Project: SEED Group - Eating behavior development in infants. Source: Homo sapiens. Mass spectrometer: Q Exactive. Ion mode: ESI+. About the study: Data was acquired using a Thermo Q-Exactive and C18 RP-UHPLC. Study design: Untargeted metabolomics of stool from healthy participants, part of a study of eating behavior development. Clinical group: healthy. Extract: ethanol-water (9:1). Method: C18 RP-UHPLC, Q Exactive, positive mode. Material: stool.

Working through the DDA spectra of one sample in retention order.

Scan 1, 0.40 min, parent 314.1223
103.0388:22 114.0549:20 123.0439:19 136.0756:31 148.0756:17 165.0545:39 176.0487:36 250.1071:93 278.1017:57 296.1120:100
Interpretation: C14H20NO7+; most likely C14H19NO7 as [M+H]+. No structure assigned. Class: Carboxylic acids and derivatives. Estimated probability 0.96.
Assigned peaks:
103.0388 = C4H7O3+
114.0549 = C5H8NO2+
123.0439 = C7H7O2+ loss of C7H13NO5
136.0756 = C8H10NO+ loss of C6H10O6
148.0756 = C9H10NO+ loss of C5H10O6
165.0545 = C9H9O3+ loss of C5H11NO4
250.1071 = C13H16NO4+ loss of CH2O2 + H2O
278.1017 = C14H16NO5+ loss of 2 H2O
296.1120 = C14H18NO6+ loss of H2O
Structure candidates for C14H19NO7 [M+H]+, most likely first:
O=C(O)C(Cc1ccc(O)cc1)NCC1(O)OCC(O)C1O (in silico) 0.13
O=C(O)C(Cc1ccc(O)cc1)NCC(=O)C(O)C(O)CO (in silico) 0.06
something else 0.81

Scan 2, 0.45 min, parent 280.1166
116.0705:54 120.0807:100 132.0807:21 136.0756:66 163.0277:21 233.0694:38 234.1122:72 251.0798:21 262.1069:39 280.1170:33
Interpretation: Composition C14H18NO5+; not identified further. Class: Carboxylic acids and derivatives. Estimated probability 1.00.
Assigned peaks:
116.0705 = C5H10NO2+ loss of C9H8O3
120.0807 = C8H10N+ loss of C6H8O5
132.0807 = C9H10N+ loss of C5H8O5
136.0756 = C8H10NO+ loss of C6H8O4
234.1122 = C13H16NO3+ loss of CH2O2
251.0798 = C12H13NO5+•
262.1069 = C14H16NO4+ loss of H2O
280.1170 = C14H18NO5+ precursor

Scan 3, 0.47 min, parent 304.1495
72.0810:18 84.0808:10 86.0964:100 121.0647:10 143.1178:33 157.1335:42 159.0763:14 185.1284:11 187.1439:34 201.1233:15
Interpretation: C12H22N3O6+; most likely C12H21N3O6 as [M+H]+. No structure assigned. Estimated probability 0.96.
Assigned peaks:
72.0810 = C4H10N+
84.0808 = C5H10N+
86.0964 = C5H12N+
121.0647 = C8H9O+ loss of C4H13N3O5
143.1178 = C7H15N2O+ loss of C5H7NO5
157.1335 = C8H17N2O+ loss of C4H5NO5
159.0763 = C6H11N2O3+ loss of C6H11NO3
185.1284 = C9H17N2O2+ loss of C3H5NO4
187.1439 = C9H19N2O2+ loss of C3H3NO4
201.1233 = C9H17N2O3+ loss of C3H5NO3

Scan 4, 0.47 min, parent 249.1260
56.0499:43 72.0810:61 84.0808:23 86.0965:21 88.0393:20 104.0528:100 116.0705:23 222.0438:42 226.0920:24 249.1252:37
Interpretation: C10H21N2O3S+; most likely C10H20N2O3S as [M+H]+. No structure assigned. Class: Carboxylic acids and derivatives. Estimated probability 0.91.
Assigned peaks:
56.0499 = C3H6N+ loss of C7H15NO3S
72.0810 = C4H10N+ loss of C6H11NO3S
84.0808 = C5H10N+ loss of C5H11NO3S
86.0965 = C5H12N+ loss of C5H9NO3S
88.0393 = C3H6NO2+ loss of C7H15NOS
104.0528 = C4H10NS+ loss of C6H11NO3
116.0705 = C5H10NO2+ loss of C5H11NOS
249.1252 = C10H21N2O3S+ precursor
Structure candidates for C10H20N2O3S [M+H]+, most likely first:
met-val, CSCCC(N)C(=O)NC(C(=O)O)C(C)C 0.10
CSCCC(NC(=O)C(N)C(C)C)C(=O)O 0.05
something else 0.85

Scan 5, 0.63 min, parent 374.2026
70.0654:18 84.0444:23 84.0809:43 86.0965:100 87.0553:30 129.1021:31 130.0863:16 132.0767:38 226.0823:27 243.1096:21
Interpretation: C15H28N5O6+; most likely C15H27N5O6 as [M+H]+. No structure assigned. Class: Polypeptides. Estimated probability 0.97.
Assigned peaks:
70.0654 = C4H8N+
84.0444 = C4H6NO+
84.0809 = C5H10N+
86.0965 = C5H12N+
87.0553 = C3H7N2O+
129.1021 = C6H13N2O+
130.0863 = C6H12NO2+
132.0767 = C4H10N3O2+
226.0823 = C9H12N3O4+ loss of C6H16N2O2
243.1096 = C9H15N4O4+ loss of C6H13NO2
Structure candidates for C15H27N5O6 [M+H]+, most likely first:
Asn-Gln-Ile, CCC(C)C(NC(=O)C(CCC(N)=O)NC(=O)C(N)CC(N)=O)C(=O)O 0.05
Asn-Gln-Leu, CC(C)CC(NC(=O)C(CCC(N)=O)NC(=O)C(N)CC(N)=O)C(=O)O 0.05
something else 0.90

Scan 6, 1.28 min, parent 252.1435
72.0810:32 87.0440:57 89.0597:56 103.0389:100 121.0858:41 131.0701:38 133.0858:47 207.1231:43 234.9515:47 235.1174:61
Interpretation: Composition C10H22NO6+; not identified further. Estimated probability 0.97.
Assigned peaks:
87.0440 = C4H7O2+ loss of C6H15NO4
89.0597 = C4H9O2+ loss of C6H13NO4
103.0389 = C4H7O3+ loss of C6H15NO3
121.0858 = C5H13O3+ loss of C5H9NO3
131.0701 = C6H11O3+ loss of C4H11NO3
207.1231 = C9H19O5+ loss of CH3NO
235.1174 = C10H19O6+ loss of NH3

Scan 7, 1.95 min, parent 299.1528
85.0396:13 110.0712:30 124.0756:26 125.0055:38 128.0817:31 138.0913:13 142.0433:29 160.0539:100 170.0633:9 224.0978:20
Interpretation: C13H23N4O2S+; most likely C13H22N4O2S as [M+H]+. No structure assigned. Class: Organonitrogen compounds. Estimated probability 0.91.
Assigned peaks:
85.0396 = C3H5N2O+
110.0712 = C5H8N3+ loss of C8H15NO2S
124.0756 = C7H10NO+ loss of C6H13N3OS
125.0055 = C6H5OS+ loss of C7H18N4O
128.0817 = C5H10N3O+ loss of C8H13NOS
138.0913 = C8H12NO+ loss of C5H11N3OS
142.0433 = C5H8N3S+ loss of C8H15NO2
160.0539 = C5H10N3OS+ loss of C8H13NO
170.0633 = C8H12NOS+ loss of C5H11N3O
224.0978 = C11H16N2OS+•

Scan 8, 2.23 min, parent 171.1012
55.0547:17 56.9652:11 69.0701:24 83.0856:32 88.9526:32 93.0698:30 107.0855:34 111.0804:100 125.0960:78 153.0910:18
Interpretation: C9H15O3+; most likely C9H14O3 as [M+H]+. No structure assigned. Estimated probability 0.91.
Assigned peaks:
55.0547 = C4H7+ loss of C5H8O3
69.0701 = C5H9+ loss of C4H6O3
83.0856 = C6H11+ loss of C3H4O3
93.0698 = C7H9+ loss of C2H6O3
107.0855 = C8H11+ loss of CH2O2 + H2O
111.0804 = C7H11O+ loss of C2H4O2
125.0960 = C8H13O+ loss of CH2O2
153.0910 = C9H13O2+ loss of H2O

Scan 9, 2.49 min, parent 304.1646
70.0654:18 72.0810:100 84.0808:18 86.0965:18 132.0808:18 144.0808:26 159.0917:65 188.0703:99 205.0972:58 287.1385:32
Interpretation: [M+H]+ of C16H21N3O3. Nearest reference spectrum Val-trp, CC(C)C(N)C(=O)NC(Cc1c[nH]c2ccccc12)C(=O)O; the fit is partial, so an isomer is as likely. Belongs to Carboxylic acids and derivatives.
Assigned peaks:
70.0654 = C4H8N+
72.0810 = C4H10N+
84.0808 = C5H10N+
86.0965 = C5H12N+
132.0808 = C9H10N+ loss of C7H12N2O3
144.0808 = C10H10N+ loss of C6H12N2O3
159.0917 = C10H11N2+ loss of C6H11NO3
188.0703 = C11H10NO2+ loss of C5H12N2O
205.0972 = C11H13N2O2+ loss of C5H9NO
287.1385 = C16H19N2O3+ loss of NH3

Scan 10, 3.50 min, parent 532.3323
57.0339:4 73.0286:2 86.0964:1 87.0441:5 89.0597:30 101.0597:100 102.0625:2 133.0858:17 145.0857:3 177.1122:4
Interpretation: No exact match. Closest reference: undecaethylene glycol, OCCOCCOCCOCCOCCOCCOCCOCCOCCOCCOCCO ([M+NH4]+ 520.3328), shifted by +12.0000 (+C). Likely C23H46O12, observed as [M+NH4]+. Treat the relationship as a lead only.
Assigned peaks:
87.0441 = C4H7O2+
89.0597 = C4H9O2+
101.0597 = C5H9O2+
145.0857 = C7H13O3+
177.1122 = C8H17O4+

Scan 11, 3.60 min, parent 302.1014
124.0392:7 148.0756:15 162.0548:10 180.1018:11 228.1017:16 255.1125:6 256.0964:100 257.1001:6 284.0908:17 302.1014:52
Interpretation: Composition C16H16NO5+; not identified further. Estimated probability 0.99.
Assigned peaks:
124.0392 = C6H6NO2+ loss of C10H10O3
148.0756 = C9H10NO+ loss of C7H6O4
162.0548 = C9H8NO2+ loss of C7H8O3
228.1017 = C14H14NO2+ loss of C2H2O3
256.0964 = C15H14NO3+ loss of CH2O2
284.0908 = C16H14NO4+ loss of H2O
302.1014 = C16H16NO5+ precursor

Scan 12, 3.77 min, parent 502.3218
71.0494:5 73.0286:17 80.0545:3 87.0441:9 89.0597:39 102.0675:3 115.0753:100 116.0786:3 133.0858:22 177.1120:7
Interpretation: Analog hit: undecaethylene glycol | OCCOCCOCCOCCOCCOCCOCCOCCOCCOCCOCCO | [M+NH4]+ | delta -18.0106 | -H2O. That gives C22H48NO11+. The link is tentative.
Assigned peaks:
71.0494 = C4H7O+
87.0441 = C4H7O2+
89.0597 = C4H9O2+
115.0753 = C6H11O2+
177.1120 = C8H17O4+

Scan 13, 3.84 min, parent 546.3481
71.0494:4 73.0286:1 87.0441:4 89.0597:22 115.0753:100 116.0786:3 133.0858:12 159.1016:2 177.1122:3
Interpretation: C24H52NO12+; most likely C24H48O12 as [M+NH4]+. No structure assigned. Estimated probability 0.99.
Assigned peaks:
89.0597 = C4H9O2+
115.0753 = C6H11O2+
Structure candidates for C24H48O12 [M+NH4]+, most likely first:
CC(C)C(=O)OCCOCCOCCOCCOCCOCCOCCOCCOCCOCCO 0.34
CCCC(=O)OCCOCCOCCOCCOCCOCCOCCOCCOCCOCCO (in silico) 0.09
C=COCCOCCOCCOCCOCCOCCOCCOCCOCCOCCOCCO 0.05
something else 0.52

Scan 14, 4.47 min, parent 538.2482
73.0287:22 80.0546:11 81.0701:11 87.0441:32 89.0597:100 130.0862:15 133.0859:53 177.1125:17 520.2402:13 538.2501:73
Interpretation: The ion is best explained as C23H40NO13+.
Assigned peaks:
73.0287 = C3H5O2+
81.0701 = C6H9+
87.0441 = C4H7O2+
89.0597 = C4H9O2+
130.0862 = C6H12NO2+
177.1125 = C8H17O4+
520.2402 = C23H38NO12+ loss of H2O
538.2501 = C23H40NO13+ precursor

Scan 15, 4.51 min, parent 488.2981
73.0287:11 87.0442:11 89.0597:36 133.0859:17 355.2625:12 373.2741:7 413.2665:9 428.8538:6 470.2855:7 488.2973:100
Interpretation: C26H43NNaO6+; most likely C26H43NO6 as [M+Na]+. No structure assigned. Estimated probability 0.92.
Assigned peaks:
73.0287 = C3H5O2+
87.0442 = C4H7O2+
373.2741 = C24H37O3+ loss of C2H6NNaO3
413.2665 = C24H38NaO4+ loss of C2H5NO2
470.2855 = C26H41NNaO5+ loss of H2O
488.2973 = C26H43NNaO6+ precursor

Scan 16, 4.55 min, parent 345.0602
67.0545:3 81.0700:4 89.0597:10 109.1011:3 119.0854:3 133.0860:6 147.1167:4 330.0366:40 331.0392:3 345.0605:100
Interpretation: Composition C17H13O8+; not identified further. Estimated probability 0.99.
Assigned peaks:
67.0545 = C5H7+
330.0366 = C16H10O8+•
345.0605 = C17H13O8+ precursor

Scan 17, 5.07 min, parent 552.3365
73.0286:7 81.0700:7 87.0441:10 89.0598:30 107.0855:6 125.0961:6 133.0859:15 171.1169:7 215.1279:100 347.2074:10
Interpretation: C26H50NO11+; most likely C26H46O11 as [M+NH4]+. No structure assigned. Estimated probability 0.97.
Assigned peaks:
73.0286 = C3H5O2+
81.0700 = C6H9+
87.0441 = C4H7O2+
89.0598 = C4H9O2+
107.0855 = C8H11+
125.0961 = C8H13O+
171.1169 = C13H15+
215.1279 = C11H19O4+
347.2074 = C17H31O7+
Structure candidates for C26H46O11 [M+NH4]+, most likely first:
O=C(O)CCCCCCCC(=O)OCCOCCOCCOCCOC(=O)CCCCCCCC(=O)O (in silico) 0.13
something else 0.87

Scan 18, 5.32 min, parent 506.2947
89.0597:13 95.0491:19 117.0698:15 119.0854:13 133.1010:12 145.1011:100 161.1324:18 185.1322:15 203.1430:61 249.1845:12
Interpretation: C24H44NO10+; most likely C24H40O10 as [M+NH4]+. No structure assigned. Estimated probability 0.92.
Assigned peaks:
89.0597 = C4H9O2+
95.0491 = C6H7O+
117.0698 = C9H9+
119.0854 = C9H11+
145.1011 = C11H13+
161.1324 = C12H17+
185.1322 = C14H17+
203.1430 = C14H19O+
249.1845 = C16H25O2+

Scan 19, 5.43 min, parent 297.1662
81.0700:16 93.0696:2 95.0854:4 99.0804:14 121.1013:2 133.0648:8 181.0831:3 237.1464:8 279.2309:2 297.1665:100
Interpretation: Composition C14H26NaO5+; not identified further. This ion alone may not settle the call. Estimated probability 0.95.
Assigned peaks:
81.0700 = C6H9+
93.0696 = C7H9+
95.0854 = C7H11+
99.0804 = C6H11O+ loss of C8H15NaO4
121.1013 = C9H13+ loss of C5H13NaO5
133.0648 = C9H9O+ loss of C5H17NaO4
181.0831 = C8H14NaO3+ loss of C6H12O2
237.1464 = C12H22NaO3+ loss of C2H4O2
297.1665 = C14H26NaO5+ precursor

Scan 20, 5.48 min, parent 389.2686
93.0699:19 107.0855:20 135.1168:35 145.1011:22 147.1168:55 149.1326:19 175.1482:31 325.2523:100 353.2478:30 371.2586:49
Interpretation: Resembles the [M+H-H2O]+ spectrum of Deoxycholic acid (CC(CCC(=O)O)C1CCC2C3CCC4CC(O)CCC4(C)C3CC(O)C12C, m/z 375.2894); the precursor differs by +O -H2. That gives C24H37O4+. Treat the relationship as a lead only.
Assigned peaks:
93.0699 = C7H9+
107.0855 = C8H11+
135.1168 = C10H15+
145.1011 = C11H13+
147.1168 = C11H15+
149.1326 = C11H17+
175.1482 = C13H19+
325.2523 = C23H33O+ loss of CH2O2 + H2O
353.2478 = C24H33O2+ loss of 2 H2O
371.2586 = C24H35O3+ loss of H2O
